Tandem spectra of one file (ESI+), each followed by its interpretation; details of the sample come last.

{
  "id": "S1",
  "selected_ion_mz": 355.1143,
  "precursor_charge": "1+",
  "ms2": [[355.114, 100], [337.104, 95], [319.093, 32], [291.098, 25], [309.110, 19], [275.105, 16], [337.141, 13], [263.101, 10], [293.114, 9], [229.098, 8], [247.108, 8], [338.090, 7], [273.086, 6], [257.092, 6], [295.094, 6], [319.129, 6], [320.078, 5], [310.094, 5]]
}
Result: Ion C15H19N2O8+, likely [M+H]+ of C15H18N2O8; structure open. Retention time: 1.0 min.
Peaks:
- 229.098 = C13H13N2O2+ loss of C2H6O6
- 247.108 = C13H15N2O3+ loss of C2H4O5
- 257.092 = C14H13N2O3+ loss of CH6O5
- 291.098 = C14H15N2O5+ loss of CH2O2 + H2O
- 293.114 = C14H17N2O5+ loss of CH2O3
- 310.094 = C14H16NO7+ loss of CH3NO
- 319.093 = C15H15N2O6+ loss of 2 H2O
- 320.078 = C15H14NO7+ loss of H2O + NH3
- 337.104 = C15H17N2O7+ loss of H2O
- 355.114 = C15H19N2O8+ precursor

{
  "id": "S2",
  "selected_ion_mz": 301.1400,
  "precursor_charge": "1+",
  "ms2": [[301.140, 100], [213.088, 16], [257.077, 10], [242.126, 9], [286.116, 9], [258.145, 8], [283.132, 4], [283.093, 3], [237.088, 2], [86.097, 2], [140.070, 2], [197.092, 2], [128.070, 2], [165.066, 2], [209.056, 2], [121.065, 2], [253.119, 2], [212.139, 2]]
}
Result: Ion C13H21N2O6+, likely [M+H]+ of C13H20N2O6; structure open. Retention time: 1.1 min.
Peaks:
- 86.097 = C5H12N+
- 121.065 = C8H9O+ loss of C5H12N2O5
- 128.070 = C6H10NO2+ loss of C7H11NO4
- 140.070 = C7H10NO2+ loss of C6H11NO4
- 165.066 = C8H9N2O2+ loss of C5H12O4
- 197.092 = C9H13N2O3+ loss of C4H8O3
- 213.088 = C9H13N2O4+ loss of C4H8O2
- 237.088 = C11H13N2O4+ loss of C2H8O2
- 242.126 = C11H18N2O4+•
- 253.119 = C12H17N2O4+ loss of CH4O2
- 257.077 = C10H13N2O6+ loss of C3H8
- 286.116 = C12H18N2O6+•
- 301.140 = C13H21N2O6+ precursor

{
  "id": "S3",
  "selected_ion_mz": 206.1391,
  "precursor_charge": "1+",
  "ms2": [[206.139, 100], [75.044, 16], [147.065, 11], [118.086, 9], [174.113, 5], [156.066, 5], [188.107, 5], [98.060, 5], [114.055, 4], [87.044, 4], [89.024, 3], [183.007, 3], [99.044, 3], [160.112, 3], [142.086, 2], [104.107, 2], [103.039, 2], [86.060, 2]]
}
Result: The ion is C9H20NO4+. Retention time: 1.0 min.
Peaks:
- 75.044 = C3H7O2+ loss of C6H13NO2
- 86.060 = C4H8NO+ loss of C5H12O3
- 87.044 = C4H7O2+ loss of C5H13NO2
- 89.024 = C3H5O3+ loss of C6H15NO
- 98.060 = C5H8NO+ loss of C4H12O3
- 99.044 = C5H7O2+ loss of C4H13NO2
- 103.039 = C4H7O3+ loss of C5H13NO
- 104.107 = C5H14NO+ loss of C4H6O3
- 118.086 = C5H12NO2+ loss of C4H8O2
- 142.086 = C7H12NO2+ loss of C2H8O2
- 147.065 = C6H11O4+ loss of C3H9N
- 174.113 = C8H16NO3+ loss of CH4O
- 206.139 = C9H20NO4+ precursor

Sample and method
Source given for the study: environmental samples
Instrument: Q Exactive
Preparation in this study: Water and aerosol filter extracts cleaned up by PPL solid-phase extraction, analysed by non-targeted LC-MS/MS on a Q Exactive.
Study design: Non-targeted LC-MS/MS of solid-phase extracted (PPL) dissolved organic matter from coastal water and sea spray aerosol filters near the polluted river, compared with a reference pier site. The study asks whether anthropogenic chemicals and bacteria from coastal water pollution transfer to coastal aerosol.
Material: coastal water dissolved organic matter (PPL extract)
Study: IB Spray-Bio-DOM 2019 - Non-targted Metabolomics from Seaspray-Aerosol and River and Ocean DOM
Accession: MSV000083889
